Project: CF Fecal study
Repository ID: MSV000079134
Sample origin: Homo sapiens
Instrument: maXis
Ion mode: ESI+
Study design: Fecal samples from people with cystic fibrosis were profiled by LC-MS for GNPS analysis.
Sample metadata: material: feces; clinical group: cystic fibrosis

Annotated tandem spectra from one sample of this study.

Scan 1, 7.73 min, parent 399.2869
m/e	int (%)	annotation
109.1006	13	C8H13+
135.1165	25	C10H15+
149.1327	25	C11H17+
163.1482	15	C12H19+
323.2736	52	C24H35+ (H5NaO3 lost)
324.2758	18
341.2832	25	C24H37O+ (H3NaO2 lost)
359.2946	100	C24H39O2+ (HNaO lost)
360.2986	22
399.2872	17	C24H40NaO3+ (precursor)
Call: [M+Na]+ of Lithocholic acid (C24H40O3); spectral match. CC(CCC(=O)O)C1CCC2C3CCC4CC(O)CCC4(C)C3CCC12C

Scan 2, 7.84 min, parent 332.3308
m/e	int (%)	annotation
91.0551	8	C7H7+
147.1111	4
240.2680	13	C16H34N+ (C7H8 lost)
313.2720	4
332.3307	100	C23H42N+ (precursor)
Call: [M]+ of C23H42N: Benzyl-dimethyl-tetradecylammonium, CCCCCCCCCCCCCC[N+](C)(C)Cc1ccccc1, or an isomer much like it. Class: Benzene and substituted derivatives.
Chance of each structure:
  Benzyl-dimethyl-tetradecylammonium, CCCCCCCCCCCCCC[N+](C)(C)Cc1ccccc1 as [M]+ (44%)
  N-benzyl-14-methylpentadecan-1-amine, CC(C)CCCCCCCCCCCCCNCc1ccccc1 as [M+H]+ (6%)
  N-benzylhexadecan-1-amine, CCCCCCCCCCCCCCCCNCc1ccccc1 as [M+H]+ (5%)
  not listed (45%)

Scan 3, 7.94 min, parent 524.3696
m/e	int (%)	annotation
104.1065	29	C5H14NO+
124.9987	19
163.0131	4
166.0621	7	C5H13NO3P+
184.0313	4
184.0736	100	C5H15NO4P+
185.0752	7
506.3552	6
524.3708	87	C26H55NO7P+ (precursor)
Call: LPC 18:0, C26H54NO7P, [M+H]+; lysophosphatidylcholine by its class-specific fragments.

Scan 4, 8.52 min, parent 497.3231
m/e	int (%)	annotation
98.9837	22	H4O4P+
111.1191	8
155.0098	100	C3H8O5P+
156.0130	6
173.0218	23	C3H10O6P+
229.0463	46	C6H14O7P+
423.2860	14	C21H44O6P+ (C3H6O2 lost)
424.2830	6
459.3950	6
497.3230	21	C24H50O8P+ (precursor)
Call: [M+H]+ of LPG O-18:1, C24H49O8P.

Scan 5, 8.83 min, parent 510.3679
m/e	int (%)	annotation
109.1012	6	C8H13+
133.1011	6	C10H13+
135.1163	8	C10H15+
142.0266	100	C2H9NO4P+
147.1181	18
161.1322	9	C12H17+
175.1476	8	C13H19+
215.1796	7	C16H23+
369.3514	59	C27H45+ (C2H8NO4P lost)
370.3556	26
Call: [M+H]+ of C29H52NO4P; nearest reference CC(C)CCCC(C)C1CCC2C3CC=C4CC(OP(=O)(O)OCCN)CCC4(C)C3CCC12C, or a close isomer.

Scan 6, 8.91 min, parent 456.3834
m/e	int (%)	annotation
109.0999	10
168.1023	21	C9H14NO2+
180.1006	31
191.1793	50	C14H23+
203.1802	36	C15H23+
211.2062	18	C14H27O+
229.2155	16	C14H29O2+
249.1848	15	C16H25O2+
439.3571	15	C30H47O2+ (NH3 lost)
456.3824	100	C30H50NO2+ (precursor)
Call: Ion formula C30H50NO2+; adduct and structure open.
Chance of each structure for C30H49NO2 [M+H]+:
  CC1(C)CCC2(C(N)=O)CCC3(C)C(=CCC4C5(C)CCC(O)C(C)(C)C5CCC43C)C2C1 (20%)
  CC1(C)CCC2(C(=O)O)CCC3(C)C(=CCC4C5(C)CCC(N)C(C)(C)C5CCC43C)C2C1 (18%)
  CC1CCC2(C(N)=O)CCC3(C)C(=CCC4C5(C)CCC(O)C(C)(C)C5CCC43C)C2C1C (5%)
  not listed (57%)

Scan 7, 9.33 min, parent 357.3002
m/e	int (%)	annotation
95.0863	8	C7H11+
121.1008	14	C9H13+
135.1166	20	C10H15+
247.2421	50	C18H31+ (C3H10O4 lost)
265.2532	100	C18H33O+ (C3H8O3 lost)
266.2569	15
283.2629	8	C18H35O2+ (C3H6O2 lost)
339.2891	64	C21H39O3+ (H2O lost)
340.2931	14
357.2986	7	C21H41O4+ (precursor)
Call: C21H40O4, [M+H]+: MG 18:1 or an isomer (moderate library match).

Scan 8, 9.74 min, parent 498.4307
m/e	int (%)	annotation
164.1436	5	C11H18N+
176.1427	2	C12H18N+
177.1449	1
210.1480	8	C12H20NO2+
211.1529	1
222.1495	12	C13H20NO2+
223.1511	2
236.1671	1
452.4228	2	C32H54N+ (CH2O2 lost)
498.4301	100	C33H56NO2+ (precursor)
Call: Tentative composition C33H56NO2+.

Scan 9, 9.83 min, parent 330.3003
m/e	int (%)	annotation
109.1034	7
123.1164	7	C9H15+
165.1290	6
245.2266	10	C18H29+ (CH11NO3 lost)
253.2500	8
263.2371	11	C18H31O+ (CH9NO2 lost)
281.2476	27	C18H33O2+ (CH7NO lost)
299.2581	100	C18H35O3+ (CH5N lost)
300.2619	18
313.2726	18	C19H37O3+ (NH3 lost)
Call: Likely formula C19H36O3 ([M+NH4]+, ion C19H40NO3+).
Chance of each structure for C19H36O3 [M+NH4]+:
  Methyl 10-oxooctadecanoate, CCCCCCCCC(=O)CCCCCCCCC(=O)OC (26%)
  Methyl 12-oxooctadecanoate, CCCCCCC(=O)CCCCCCCCCCC(=O)OC (5%)
  Methyl 9-oxooctadecanoate, CCCCCCCCCC(=O)CCCCCCCC(=O)OC (3%)
  not listed (66%)

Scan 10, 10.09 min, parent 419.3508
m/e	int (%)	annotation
109.0636	13
137.0596	83	C8H9O2+
138.0641	14
151.0753	7	C9H11O2+
163.0763	30
177.0909	100	C11H13O2+
191.1060	48	C12H15O2+
192.1095	11
205.1229	8	C13H17O2+
401.3409	15	C27H45O2+ (H2O lost)
Call: Ion formula C27H47O3+; adduct and structure open. Class: Prenol lipids.

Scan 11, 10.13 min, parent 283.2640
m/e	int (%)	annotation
107.0858	19	C8H11+ (C10H24O2 lost)
121.1008	30	C9H13+ (C9H22O2 lost)
135.1166	42	C10H15+ (C8H20O2 lost)
149.1319	44	C11H17+ (C7H18O2 lost)
153.1277	23	C10H17O+ (C8H18O lost)
163.1481	32
167.1431	19	C11H19O+ (C7H16O lost)
177.1644	28
247.2424	100	C18H31+ (2 H2O lost)
265.2529	57	C18H33O+ (H2O lost)
Call: Ion formula C18H35O2+; adduct and structure open.

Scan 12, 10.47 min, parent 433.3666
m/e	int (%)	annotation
151.0758	100	C9H11O2+
152.0791	12
191.1066	23	C12H15O2+
192.1105	4
205.1232	6	C13H17O2+
415.3568	6	C28H47O2+ (H2O lost)
Call: Likely formula C28H48O3 ([M+H]+, ion C28H49O3+).
Chance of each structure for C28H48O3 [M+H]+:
  13'-Hydroxy-gamma-tocopherol, Cc1c(O)cc2c(c1C)OC(C)(CCCC(C)CCCC(C)CCCC(C)CO)CC2 (30%)
  Cc1cc(O)c(C)c2c1OC(C)(CCCC(C)CCCC(C)CCCC(C)CO)CC2 (in silico) (4%)
  not listed (66%)
